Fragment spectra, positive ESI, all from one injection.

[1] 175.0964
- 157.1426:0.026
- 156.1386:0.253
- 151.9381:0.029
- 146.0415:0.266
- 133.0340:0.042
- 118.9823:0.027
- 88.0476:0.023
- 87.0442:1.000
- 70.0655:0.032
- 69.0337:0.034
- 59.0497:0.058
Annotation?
C8H15O4+; most likely C8H14O4 as [M+H]+. No structure assigned. Confidence 0.94. Retention time: 2.0 min.
Candidates for C8H14O4 [M+H]+, with the chance of each: Fructone, CCOC(=O)CC1(C)OCCO1, p=0.25; 1,4-dioxan-2-yl 2-methylpropanoate, CC(C)C(=O)OC1COCCO1, p=0.03; none of these, p=0.72
Peak assignments: 59.0497: C3H7O+; 87.0442: C4H7O2+ (loss of C4H8O2)

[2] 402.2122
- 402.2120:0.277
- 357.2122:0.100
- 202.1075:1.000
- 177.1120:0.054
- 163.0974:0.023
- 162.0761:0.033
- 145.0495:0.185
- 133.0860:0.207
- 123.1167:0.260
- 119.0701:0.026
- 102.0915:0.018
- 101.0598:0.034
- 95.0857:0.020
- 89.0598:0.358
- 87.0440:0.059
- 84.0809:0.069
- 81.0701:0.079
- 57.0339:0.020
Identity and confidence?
C19H32NO8+; most likely C19H31NO8 as [M+H]+. No structure assigned. Confidence 0.90. Retention time: 2.1 min.
Candidates for C19H31NO8 [M+H]+, with the chance of each: CC1(C)CC(OC(=O)CCC(=O)O)CC(C)(C)N1CCOC(=O)CCC(=O)O (in silico), p=0.22; none of these, p=0.78
Peak assignments: 81.0701: C6H9+; 84.0809: C5H10N+; 87.0440: C4H7O2+; 89.0598: C4H9O2+; 123.1167: C9H15+; 145.0495: C6H9O4+; 202.1075: C9H16NO4+; 402.2120: C19H32NO8+ precursor

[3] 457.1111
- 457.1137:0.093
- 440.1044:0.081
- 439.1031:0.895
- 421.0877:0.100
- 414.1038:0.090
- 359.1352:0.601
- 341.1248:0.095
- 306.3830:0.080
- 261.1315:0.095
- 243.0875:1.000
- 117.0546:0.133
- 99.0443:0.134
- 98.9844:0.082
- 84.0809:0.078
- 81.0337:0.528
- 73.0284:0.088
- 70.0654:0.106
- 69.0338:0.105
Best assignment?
[M+H]+ of C17H21N4O9P. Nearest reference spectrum flavin mononucleotide, Cc1cc2nc3c(=O)[nH]c(=O)nc-3n(CC(O)C(O)C(O)COP(=O)(O)O)c2cc1C; the fit is partial, so an isomer is as likely. Compound class: Nucleosides, nucleotides, and analogues / Flavin nucleotides. Retention time: 2.2 min.
Peak assignments: 69.0338: C4H5O+; 70.0654: C4H8N+; 81.0337: C5H5O+; 84.0809: C5H10N+; 98.9844: H4O4P+; 99.0443: C5H7O2+; 117.0546: C5H9O3+; 359.1352: C17H19N4O5+ (loss of H3PO4); 439.1031: C17H20N4O8P+ (loss of H2O); 457.1137: C17H22N4O9P+ precursor

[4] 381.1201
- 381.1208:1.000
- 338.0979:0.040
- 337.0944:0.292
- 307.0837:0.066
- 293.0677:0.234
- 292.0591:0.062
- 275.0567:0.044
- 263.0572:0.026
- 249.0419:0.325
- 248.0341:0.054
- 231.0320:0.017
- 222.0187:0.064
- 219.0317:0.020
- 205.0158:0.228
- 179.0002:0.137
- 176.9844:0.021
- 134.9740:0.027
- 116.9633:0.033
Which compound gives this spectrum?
No annotation. Retention time: 2.2 min.

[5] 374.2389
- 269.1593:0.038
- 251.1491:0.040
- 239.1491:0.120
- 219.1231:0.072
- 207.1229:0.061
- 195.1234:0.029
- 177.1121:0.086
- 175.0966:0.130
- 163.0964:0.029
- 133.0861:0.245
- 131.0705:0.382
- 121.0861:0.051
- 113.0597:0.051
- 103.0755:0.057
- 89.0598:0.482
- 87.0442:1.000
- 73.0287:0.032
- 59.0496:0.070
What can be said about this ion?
C15H36NO9+; most likely C15H32O9 as [M+NH4]+. No structure assigned. Class: Organooxygen compounds. Confidence 0.93. Retention time: 2.4 min.
Candidates for C15H32O9 [M+NH4]+, with the chance of each: OCCOCCOCCOCCOCCOCCOCC(O)CO, p=0.16; none of these, p=0.84
Peak assignments: 59.0496: C3H7O+; 87.0442: C4H7O2+; 89.0598: C4H9O2+; 103.0755: C5H11O2+; 113.0597: C6H9O2+; 121.0861: C5H13O3+; 131.0705: C6H11O3+; 175.0966: C8H15O4+; 239.1491: C10H23O6+

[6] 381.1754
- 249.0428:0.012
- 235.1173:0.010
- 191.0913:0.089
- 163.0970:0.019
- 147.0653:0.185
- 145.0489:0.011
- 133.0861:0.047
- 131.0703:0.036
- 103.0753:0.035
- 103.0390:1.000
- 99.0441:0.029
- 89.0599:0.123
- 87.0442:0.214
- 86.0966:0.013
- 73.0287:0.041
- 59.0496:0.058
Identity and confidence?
C16H29O10+; most likely C16H28O10 as [M+H]+. No structure assigned. Class: Carboxylic acids and derivatives. Confidence 0.75. Retention time: 2.5 min.
Candidates for C16H28O10 [M+H]+, with the chance of each: 1,4,7,10,13,16,19,22-octaoxacyclotetracosane-2,14-dione, O=C1COCCOCCOCCOC(=O)COCCOCCOCCO1, p=0.17; none of these, p=0.83
Peak assignments: 59.0496: C3H7O+; 73.0287: C3H5O2+; 87.0442: C4H7O2+; 89.0599: C4H9O2+; 103.0390: C4H7O3+; 147.0653: C6H11O4+; 191.0913: C8H15O5+

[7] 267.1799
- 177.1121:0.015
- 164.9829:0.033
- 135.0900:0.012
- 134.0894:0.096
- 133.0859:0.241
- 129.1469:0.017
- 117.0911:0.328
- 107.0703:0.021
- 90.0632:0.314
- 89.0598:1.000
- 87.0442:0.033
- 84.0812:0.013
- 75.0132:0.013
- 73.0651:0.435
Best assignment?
C12H27O6+; most likely C12H26O6 as [M+H]+. No structure assigned. Class: Organooxygen compounds. Confidence 0.99. Retention time: 2.6 min.
Candidates for C12H26O6 [M+H]+, with the chance of each: 3,6,9,12,15-Pentaoxaheptadecan-1-ol, CCOCCOCCOCCOCCOCCO, p=0.45; none of these, p=0.55
Peak assignments: 73.0651: C4H9O+; 89.0598: C4H9O2+; 117.0911: C6H13O2+

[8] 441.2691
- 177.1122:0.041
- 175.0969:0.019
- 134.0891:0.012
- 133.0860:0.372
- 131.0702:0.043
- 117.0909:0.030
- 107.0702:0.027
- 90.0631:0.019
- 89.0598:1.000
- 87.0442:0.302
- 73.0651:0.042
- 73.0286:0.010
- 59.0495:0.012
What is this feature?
Ion formula C20H41O10+; adduct and structure open. Class: Organooxygen compounds. Confidence 1.00. Retention time: 2.7 min.
Candidates, with the chance of each: decaethylene glycol, OCCOCCOCCOCCOCCOCCOCCOCCOCCOCCO as [M+H-H2O]+, p=0.20; CCOCCOCCOCCOCCOCCOCCOCCOCCC(=O)OC as [M+H]+, p=0.10; C=COCCOCCOCCOCCOCCOCCOCCOCCOCCO as [M+H]+ (in silico), p=0.07; 1,4,7,10,13,16,19,22,25,28-decaoxacyclotriacontane, C1COCCOCCOCCOCCOCCOCCOCCOCCOCCO1 as [M+H]+, p=0.05; none of these, p=0.58
Peak assignments: 73.0651: C4H9O+; 87.0442: C4H7O2+; 89.0598: C4H9O2+; 131.0702: C6H11O3+

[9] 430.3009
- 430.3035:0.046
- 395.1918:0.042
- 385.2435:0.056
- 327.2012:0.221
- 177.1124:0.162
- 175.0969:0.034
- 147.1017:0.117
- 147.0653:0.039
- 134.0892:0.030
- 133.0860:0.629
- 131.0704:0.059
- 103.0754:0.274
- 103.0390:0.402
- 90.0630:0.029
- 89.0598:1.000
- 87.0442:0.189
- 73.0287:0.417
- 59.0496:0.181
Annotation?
C19H44NO9+; most likely C19H40O9 as [M+NH4]+. No structure assigned. Confidence 0.95. Retention time: 2.8 min.
Peak assignments: 59.0496: C3H7O+; 73.0287: C3H5O2+; 87.0442: C4H7O2+; 89.0598: C4H9O2+; 103.0390: C4H7O3+; 103.0754: C5H11O2+; 131.0704: C6H11O3+; 147.1017: C7H15O3+; 327.2012: C14H31O8+; 385.2435: C17H37O9+ (loss of C2H7N); 430.3035: C19H44NO9+ precursor

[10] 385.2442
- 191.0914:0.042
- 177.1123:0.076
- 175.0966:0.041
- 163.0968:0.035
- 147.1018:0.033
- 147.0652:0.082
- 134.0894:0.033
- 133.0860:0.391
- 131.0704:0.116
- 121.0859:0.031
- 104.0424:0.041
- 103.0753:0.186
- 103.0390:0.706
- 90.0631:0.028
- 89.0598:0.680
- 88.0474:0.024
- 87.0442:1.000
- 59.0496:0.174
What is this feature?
C17H37O9+; most likely C17H36O9 as [M+H]+. No structure assigned. Class: Organooxygen compounds. Confidence 0.94. Retention time: 2.8 min.
Candidates for C17H36O9 [M+H]+, with the chance of each: COCCOCCOCCOCCOCCOCCOCCOCCO, p=0.49; none of these, p=0.51
Peak assignments: 59.0496: C3H7O+; 87.0442: C4H7O2+; 89.0598: C4H9O2+; 103.0390: C4H7O3+; 103.0753: C5H11O2+; 131.0704: C6H11O3+; 147.0652: C6H11O4+; 175.0966: C8H15O4+; 191.0914: C8H15O5+

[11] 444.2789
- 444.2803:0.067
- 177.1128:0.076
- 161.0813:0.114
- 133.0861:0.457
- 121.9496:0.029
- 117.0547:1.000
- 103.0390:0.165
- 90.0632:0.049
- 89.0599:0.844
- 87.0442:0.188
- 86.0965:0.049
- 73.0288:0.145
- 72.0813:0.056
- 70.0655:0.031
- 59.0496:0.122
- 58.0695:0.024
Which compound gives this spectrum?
C19H42NO10+; most likely C19H38O10 as [M+NH4]+. No structure assigned. Class: Carboxylic acids and derivatives. Confidence 0.93. Retention time: 2.8 min.
Candidates for C19H38O10 [M+NH4]+, with the chance of each: CCOC(=O)CCOCCOCCOCCOCCOCCOCCOCCO, p=0.30; CCOCCOCCOCCOCCOCCOCCOCCOCC(=O)OC, p=0.22; none of these, p=0.48
Peak assignments: 59.0496: C3H7O+; 73.0288: C3H5O2+; 87.0442: C4H7O2+; 89.0599: C4H9O2+; 103.0390: C4H7O3+; 117.0547: C5H9O3+; 161.0813: C7H13O4+; 444.2803: C19H42NO10+ precursor

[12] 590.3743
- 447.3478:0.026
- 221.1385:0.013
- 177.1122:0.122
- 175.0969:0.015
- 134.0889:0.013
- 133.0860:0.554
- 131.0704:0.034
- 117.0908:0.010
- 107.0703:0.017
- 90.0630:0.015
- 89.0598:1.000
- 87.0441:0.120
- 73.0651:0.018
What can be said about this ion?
C26H56NO13+; most likely C26H52O13 as [M+NH4]+. No structure assigned. Confidence 0.95. Retention time: 2.9 min.
Candidates, with the chance of each: CC(C)(C)OC(=O)COCCOCCOCCOCCOCCOCCOCCOCCOCCOCCO as [M+NH4]+, p=0.19; NCCOCCOCCOCCOCCOCCOCCOCCOCCOCCOCCOCCOCCO as [M+H]+, p=0.07; CCOCCOCCOCCOCCOCCOCCOCCOCCOCCOCCOCCC(=O)OC as [M+NH4]+, p=0.05; OCCOCCOCCOCCOCCOCCNCCOCCOCCOCCOCCOCCOCCO as [M+H]+, p=0.04; C1COCCOCCOCCOCCOCCOCCOCCOCCOCCOCCOCCOCCO1 as [M+NH4]+, p=0.04; none of these, p=0.61
Peak assignments: 87.0441: C4H7O2+; 89.0598: C4H9O2+

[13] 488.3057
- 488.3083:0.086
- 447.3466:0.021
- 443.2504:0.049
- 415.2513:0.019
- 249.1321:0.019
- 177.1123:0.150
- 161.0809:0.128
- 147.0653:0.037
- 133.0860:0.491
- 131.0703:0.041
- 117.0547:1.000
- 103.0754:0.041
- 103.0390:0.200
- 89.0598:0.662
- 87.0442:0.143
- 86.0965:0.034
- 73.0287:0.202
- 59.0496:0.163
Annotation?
C21H46NO11+; most likely C21H42O11 as [M+NH4]+. No structure assigned. Class: Carboxylic acids and derivatives. Confidence 0.97. Retention time: 3.0 min.
Candidates for C21H42O11 [M+NH4]+, with the chance of each: CCOCCOCCOCCOCCOCCOCCOCCOCCOCC(=O)OC, p=0.40; CCOC(=O)CCOCCOCCOCCOCCOCCOCCOCCOCCO, p=0.25; none of these, p=0.35
Peak assignments: 59.0496: C3H7O+; 73.0287: C3H5O2+; 87.0442: C4H7O2+; 89.0598: C4H9O2+; 103.0390: C4H7O3+; 103.0754: C5H11O2+; 117.0547: C5H9O3+; 131.0703: C6H11O3+; 161.0809: C7H13O4+; 443.2504: C19H39O11+ (loss of C2H7N); 488.3083: C21H46NO11+ precursor

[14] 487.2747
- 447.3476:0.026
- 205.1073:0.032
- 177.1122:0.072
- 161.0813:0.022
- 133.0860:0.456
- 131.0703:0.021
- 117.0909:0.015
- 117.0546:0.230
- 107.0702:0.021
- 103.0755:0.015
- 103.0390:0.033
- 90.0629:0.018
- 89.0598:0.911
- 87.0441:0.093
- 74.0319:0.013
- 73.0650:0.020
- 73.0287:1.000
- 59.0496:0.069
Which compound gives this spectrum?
Tentative composition C21H43O12+. Confidence 0.54. Retention time: 3.1 min.
Candidates for C21H42O12 [M+H]+, with the chance of each: O=COCCOCCOCCOCCOCCOCCOCCOCCOCCOCCO (in silico), p=0.14; none of these, p=0.86
Peak assignments: 59.0496: C3H7O+; 73.0287: C3H5O2+; 87.0441: C4H7O2+; 89.0598: C4H9O2+; 117.0546: C5H9O3+

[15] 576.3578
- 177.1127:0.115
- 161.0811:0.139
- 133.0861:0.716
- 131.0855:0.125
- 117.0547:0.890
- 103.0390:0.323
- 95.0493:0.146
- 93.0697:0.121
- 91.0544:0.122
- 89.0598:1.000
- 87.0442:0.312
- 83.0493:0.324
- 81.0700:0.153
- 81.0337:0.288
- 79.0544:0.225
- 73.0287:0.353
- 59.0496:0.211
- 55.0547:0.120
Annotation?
C25H54NO13+; most likely C25H50O13 as [M+NH4]+. No structure assigned. Confidence 0.94. Retention time: 3.2 min.
Candidates for C25H50O13 [M+NH4]+, with the chance of each: CCOC(=O)CCOCCOCCOCCOCCOCCOCCOCCOCCOCCOCCO, p=0.34; CCOCCOCCOCCOCCOCCOCCOCCOCCOCCOCCOCC(=O)OC, p=0.06; none of these, p=0.60
Peak assignments: 55.0547: C4H7+; 59.0496: C3H7O+; 73.0287: C3H5O2+; 79.0544: C6H7+; 81.0337: C5H5O+; 81.0700: C6H9+; 83.0493: C5H7O+; 87.0442: C4H7O2+; 89.0598: C4H9O2+; 91.0544: C7H7+; 93.0697: C7H9+; 95.0493: C6H7O+; 103.0390: C4H7O3+; 117.0547: C5H9O3+; 131.0855: C10H11+; 161.0811: C7H13O4+

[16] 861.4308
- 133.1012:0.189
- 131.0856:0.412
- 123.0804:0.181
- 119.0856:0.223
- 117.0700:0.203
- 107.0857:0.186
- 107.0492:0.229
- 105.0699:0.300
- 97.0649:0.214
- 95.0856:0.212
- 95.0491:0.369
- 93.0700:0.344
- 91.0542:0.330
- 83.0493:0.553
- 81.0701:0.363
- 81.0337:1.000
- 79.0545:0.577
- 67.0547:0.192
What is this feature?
Best formula C46H60N4O12 as [M+H]+; not identified further. Retention time: 3.4 min.
Peak assignments: 67.0547: C5H7+; 79.0545: C6H7+; 81.0337: C5H5O+; 81.0701: C6H9+; 83.0493: C5H7O+; 91.0542: C7H7+; 93.0700: C7H9+; 95.0491: C6H7O+; 95.0856: C7H11+; 97.0649: C6H9O+; 105.0699: C8H9+; 107.0492: C7H7O+; 107.0857: C8H11+; 117.0700: C9H9+; 119.0856: C9H11+; 123.0804: C8H11O+; 131.0856: C10H11+

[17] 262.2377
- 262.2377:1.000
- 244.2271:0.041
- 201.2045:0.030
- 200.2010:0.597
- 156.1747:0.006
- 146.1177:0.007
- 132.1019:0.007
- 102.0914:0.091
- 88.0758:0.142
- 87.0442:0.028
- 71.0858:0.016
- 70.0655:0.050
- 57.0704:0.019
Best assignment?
Ion formula C14H32NO3+; adduct and structure open. Class: Organonitrogen compounds. Confidence 1.00. Retention time: 3.5 min.
Peak assignments: 70.0655: C4H8N+; 87.0442: C4H7O2+; 88.0758: C4H10NO+; 102.0914: C5H12NO+; 200.2010: C12H26NO+ (loss of C2H6O2); 244.2271: C14H30NO2+ (loss of H2O); 262.2377: C14H32NO3+ precursor

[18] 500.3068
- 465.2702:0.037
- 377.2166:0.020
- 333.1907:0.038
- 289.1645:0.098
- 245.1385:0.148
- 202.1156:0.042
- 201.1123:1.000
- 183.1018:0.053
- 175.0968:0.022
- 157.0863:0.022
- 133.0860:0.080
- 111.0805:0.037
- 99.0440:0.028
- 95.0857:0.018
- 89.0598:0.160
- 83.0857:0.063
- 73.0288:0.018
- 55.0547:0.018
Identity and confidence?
C22H46NO11+; most likely C22H42O11 as [M+NH4]+. No structure assigned. Confidence 0.97. Retention time: 3.7 min.
Peak assignments: 83.0857: C6H11+; 89.0598: C4H9O2+; 183.1018: C10H15O3+; 201.1123: C10H17O4+; 245.1385: C12H21O5+

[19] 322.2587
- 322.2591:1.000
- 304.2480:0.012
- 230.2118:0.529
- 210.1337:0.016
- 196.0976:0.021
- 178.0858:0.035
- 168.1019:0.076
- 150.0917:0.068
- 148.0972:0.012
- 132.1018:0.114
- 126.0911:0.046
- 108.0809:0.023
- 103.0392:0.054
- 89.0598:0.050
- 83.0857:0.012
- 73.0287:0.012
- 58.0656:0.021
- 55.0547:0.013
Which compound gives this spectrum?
Tentative composition C16H36NO5+. Confidence 0.87. Retention time: 3.7 min.
Peak assignments: 58.0656: C3H8N+; 89.0598: C4H9O2+; 103.0392: C4H7O3+; 108.0809: C7H10N+; 126.0911: C7H12NO+; 132.1018: C6H14NO2+; 150.0917: C9H12NO+; 168.1019: C9H14NO2+; 230.2118: C13H28NO2+ (loss of C3H8O3); 322.2591: C16H36NO5+ precursor

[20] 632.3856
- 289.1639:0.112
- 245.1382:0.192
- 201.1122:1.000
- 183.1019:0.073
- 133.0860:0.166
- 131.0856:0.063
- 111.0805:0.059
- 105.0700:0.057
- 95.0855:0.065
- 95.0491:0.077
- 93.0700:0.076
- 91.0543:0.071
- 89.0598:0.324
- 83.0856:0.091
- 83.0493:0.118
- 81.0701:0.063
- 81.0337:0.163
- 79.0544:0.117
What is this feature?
C28H58NO14+; most likely C28H54O14 as [M+NH4]+. No structure assigned. Confidence 0.94. Retention time: 3.8 min.
Candidates for C28H54O14 [M+NH4]+, with the chance of each: O=C(CCCCCCC(=O)OCCOCCOCCOCCOCCO)OCCOCCOCCOCCOCCO (in silico), p=0.13; O=C(O)CCCCCCC(=O)OCCOCCOCCOCCOCCOCCOCCOCCOCCOCCO (in silico), p=0.06; none of these, p=0.81
Peak assignments: 79.0544: C6H7+; 81.0337: C5H5O+; 81.0701: C6H9+; 83.0493: C5H7O+; 83.0856: C6H11+; 89.0598: C4H9O2+; 91.0543: C7H7+; 93.0700: C7H9+; 95.0491: C6H7O+; 95.0855: C7H11+; 105.0700: C8H9+; 111.0805: C7H11O+; 131.0856: C10H11+; 183.1019: C10H15O3+; 201.1122: C10H17O4+; 245.1382: C12H21O5+; 289.1639: C14H25O6+

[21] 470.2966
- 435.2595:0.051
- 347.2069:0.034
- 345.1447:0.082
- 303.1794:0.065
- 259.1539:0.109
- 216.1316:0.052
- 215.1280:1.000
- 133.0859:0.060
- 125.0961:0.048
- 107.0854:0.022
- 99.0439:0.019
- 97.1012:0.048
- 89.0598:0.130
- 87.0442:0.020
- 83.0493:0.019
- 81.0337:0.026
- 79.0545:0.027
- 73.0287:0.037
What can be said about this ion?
C21H44NO10+; most likely C21H40O10 as [M+NH4]+. No structure assigned. Confidence 0.94. Retention time: 3.9 min.
Candidates for C21H40O10 [M+NH4]+, with the chance of each: O=C(O)CCCCCCCC(=O)OCCOCCOCCOCCOCCOCCO (in silico), p=0.19; none of these, p=0.81
Peak assignments: 89.0598: C4H9O2+; 97.1012: C7H13+; 125.0961: C8H13O+; 215.1280: C11H19O4+; 435.2595: C21H39O9+ (loss of H2O + NH3)

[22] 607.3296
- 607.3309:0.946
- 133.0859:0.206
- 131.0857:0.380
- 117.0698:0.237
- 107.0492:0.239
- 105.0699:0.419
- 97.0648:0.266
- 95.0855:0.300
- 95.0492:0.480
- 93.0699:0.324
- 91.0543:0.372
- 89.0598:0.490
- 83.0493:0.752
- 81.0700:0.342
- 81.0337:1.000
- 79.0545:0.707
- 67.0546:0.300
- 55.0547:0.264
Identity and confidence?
C27H52NaO13+; most likely C27H52O13 as [M+Na]+. No structure assigned. Another ion of the same compound would help confirm this. Confidence 0.91. Retention time: 4.1 min.
Peak assignments: 55.0547: C4H7+; 67.0546: C5H7+; 79.0545: C6H7+; 81.0337: C5H5O+; 81.0700: C6H9+; 83.0493: C5H7O+; 89.0598: C4H9O2+; 91.0543: C7H7+; 93.0699: C7H9+; 95.0492: C6H7O+; 95.0855: C7H11+; 97.0648: C6H9O+; 105.0699: C8H9+; 107.0492: C7H7O+; 117.0698: C9H9+; 131.0857: C10H11+; 607.3309: C27H52NaO13+ precursor

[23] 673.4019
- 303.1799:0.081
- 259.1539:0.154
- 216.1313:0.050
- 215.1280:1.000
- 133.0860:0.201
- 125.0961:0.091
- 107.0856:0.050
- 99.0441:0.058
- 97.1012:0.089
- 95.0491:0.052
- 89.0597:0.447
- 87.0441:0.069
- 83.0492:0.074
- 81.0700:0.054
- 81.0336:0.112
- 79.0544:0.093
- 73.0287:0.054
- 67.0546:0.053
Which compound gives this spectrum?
Ion formula C31H61O15+; adduct and structure open. Confidence 0.97. Retention time: 4.1 min.
Peak assignments: 67.0546: C5H7+; 73.0287: C3H5O2+; 79.0544: C6H7+; 81.0336: C5H5O+; 81.0700: C6H9+; 83.0492: C5H7O+; 87.0441: C4H7O2+; 89.0597: C4H9O2+; 95.0491: C6H7O+; 97.1012: C7H13+; 99.0441: C5H7O2+; 107.0856: C8H11+; 125.0961: C8H13O+; 215.1280: C11H19O4+; 259.1539: C13H23O5+; 303.1799: C15H27O6+

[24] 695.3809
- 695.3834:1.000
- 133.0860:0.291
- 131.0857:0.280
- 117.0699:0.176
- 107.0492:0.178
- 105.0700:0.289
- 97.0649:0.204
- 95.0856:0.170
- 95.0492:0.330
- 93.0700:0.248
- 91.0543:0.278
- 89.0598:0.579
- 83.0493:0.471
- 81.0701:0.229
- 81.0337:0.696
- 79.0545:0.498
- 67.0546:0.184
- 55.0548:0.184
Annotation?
C31H60NaO15+; most likely C31H60O15 as [M+Na]+. No structure assigned. Another ion of the same compound would help confirm this. Confidence 0.92. Retention time: 4.1 min.
Peak assignments: 55.0548: C4H7+; 67.0546: C5H7+; 79.0545: C6H7+; 81.0337: C5H5O+; 81.0701: C6H9+; 83.0493: C5H7O+; 89.0598: C4H9O2+; 91.0543: C7H7+; 93.0700: C7H9+; 95.0492: C6H7O+; 95.0856: C7H11+; 97.0649: C6H9O+; 105.0700: C8H9+; 107.0492: C7H7O+; 117.0699: C9H9+; 131.0857: C10H11+; 695.3834: C31H60NaO15+ precursor

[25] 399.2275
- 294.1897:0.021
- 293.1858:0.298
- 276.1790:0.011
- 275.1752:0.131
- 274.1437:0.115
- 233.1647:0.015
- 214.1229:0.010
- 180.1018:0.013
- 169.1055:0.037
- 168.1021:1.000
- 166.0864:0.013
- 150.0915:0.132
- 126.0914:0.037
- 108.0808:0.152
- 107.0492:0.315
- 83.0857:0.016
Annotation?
C23H31N2O4+; most likely C23H30N2O4 as [M+H]+. No structure assigned. Confidence 0.85. Retention time: 4.3 min.
Peak assignments: 107.0492: C7H7O+; 108.0808: C7H10N+; 150.0915: C9H12NO+; 168.1021: C9H14NO2+; 274.1437: C16H20NO3+; 275.1752: C16H23N2O2+; 293.1858: C16H25N2O3+

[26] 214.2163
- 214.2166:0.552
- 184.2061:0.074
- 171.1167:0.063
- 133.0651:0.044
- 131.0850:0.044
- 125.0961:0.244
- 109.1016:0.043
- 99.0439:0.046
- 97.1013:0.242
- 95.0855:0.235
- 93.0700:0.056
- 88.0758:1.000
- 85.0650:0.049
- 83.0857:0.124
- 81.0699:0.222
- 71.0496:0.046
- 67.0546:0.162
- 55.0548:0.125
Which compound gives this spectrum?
Ion formula C13H28NO+; adduct and structure open. Confidence 1.00. Retention time: 4.5 min.
Peak assignments: 55.0548: C4H7+; 67.0546: C5H7+; 71.0496: C4H7O+; 81.0699: C6H9+; 83.0857: C6H11+; 85.0650: C5H9O+; 88.0758: C4H10NO+; 93.0700: C7H9+; 95.0855: C7H11+; 97.1013: C7H13+; 109.1016: C8H13+; 184.2061: C12H26N+ (loss of CH2O); 214.2166: C13H28NO+ precursor

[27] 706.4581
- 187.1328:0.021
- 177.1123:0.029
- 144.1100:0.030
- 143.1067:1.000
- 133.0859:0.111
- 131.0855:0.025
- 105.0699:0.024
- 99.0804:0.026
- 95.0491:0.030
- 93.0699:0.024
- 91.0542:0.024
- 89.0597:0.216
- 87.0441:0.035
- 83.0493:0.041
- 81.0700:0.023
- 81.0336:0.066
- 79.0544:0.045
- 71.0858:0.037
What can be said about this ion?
C32H68NO15+; most likely C32H64O15 as [M+NH4]+. No structure assigned. Confidence 0.97. Retention time: 4.6 min.
Candidates for C32H64O15 [M+NH4]+, with the chance of each: CCCCCC(=O)OCCOCCOCCOCCOCCOCCOCCOCCOCCOCCOCCOCCOCCO (in silico), p=0.18; none of these, p=0.82
Peak assignments: 79.0544: C6H7+; 81.0336: C5H5O+; 83.0493: C5H7O+; 89.0597: C4H9O2+; 143.1067: C8H15O2+

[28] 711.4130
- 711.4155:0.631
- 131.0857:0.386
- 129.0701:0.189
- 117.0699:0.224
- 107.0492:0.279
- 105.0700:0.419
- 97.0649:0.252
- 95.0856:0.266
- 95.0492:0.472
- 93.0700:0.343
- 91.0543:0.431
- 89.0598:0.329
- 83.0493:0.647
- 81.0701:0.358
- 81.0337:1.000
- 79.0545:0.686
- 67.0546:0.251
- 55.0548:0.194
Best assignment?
C32H64NaO15+; most likely C32H64O15 as [M+Na]+. No structure assigned. Another ion of the same compound would help confirm this. Confidence 0.92. Retention time: 4.6 min.
Peak assignments: 55.0548: C4H7+; 67.0546: C5H7+; 79.0545: C6H7+; 81.0337: C5H5O+; 81.0701: C6H9+; 83.0493: C5H7O+; 89.0598: C4H9O2+; 91.0543: C7H7+; 93.0700: C7H9+; 95.0492: C6H7O+; 95.0856: C7H11+; 97.0649: C6H9O+; 105.0700: C8H9+; 107.0492: C7H7O+; 117.0699: C9H9+; 129.0701: C10H9+; 131.0857: C10H11+; 711.4155: C32H64NaO15+ precursor

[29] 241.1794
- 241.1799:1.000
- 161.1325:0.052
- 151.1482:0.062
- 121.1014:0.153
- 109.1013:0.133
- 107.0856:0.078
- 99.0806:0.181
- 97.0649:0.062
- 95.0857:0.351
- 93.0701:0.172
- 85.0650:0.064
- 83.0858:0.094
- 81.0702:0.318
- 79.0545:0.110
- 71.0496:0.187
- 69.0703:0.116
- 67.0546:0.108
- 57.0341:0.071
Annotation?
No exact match. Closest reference: FA 18:3;O ([M+H]+ 295.2268), shifted by -54.0470 (-C4H6). (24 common, 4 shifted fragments) Formula C14H24O3, [M+H]+. The scaffold is a hypothesis. Retention time: 4.8 min.
Peak assignments: 57.0341: C3H5O+; 67.0546: C5H7+; 69.0703: C5H9+; 71.0496: C4H7O+; 79.0545: C6H7+; 81.0702: C6H9+; 83.0858: C6H11+; 93.0701: C7H9+; 95.0857: C7H11+; 97.0649: C6H9O+; 99.0806: C6H11O+; 107.0856: C8H11+; 109.1013: C8H13+; 121.1014: C9H13+; 161.1325: C12H17+ (loss of C2H8O3); 241.1799: C14H25O3+ precursor

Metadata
Source: Homo sapiens
MS platform: Q Exactive
Study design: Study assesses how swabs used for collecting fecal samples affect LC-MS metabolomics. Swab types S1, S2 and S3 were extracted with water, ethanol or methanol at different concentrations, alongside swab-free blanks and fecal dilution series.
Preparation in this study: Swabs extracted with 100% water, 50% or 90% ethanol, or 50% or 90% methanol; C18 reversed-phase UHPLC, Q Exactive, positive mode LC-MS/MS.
Material: feces
Swab type: S1
Extract: 90% methanol
Method: C18 RP-UHPLC Q Exactive positive
Title: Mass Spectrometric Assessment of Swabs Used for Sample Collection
Keywords: Swab, metabolomics, GNPS, feces
MassIVE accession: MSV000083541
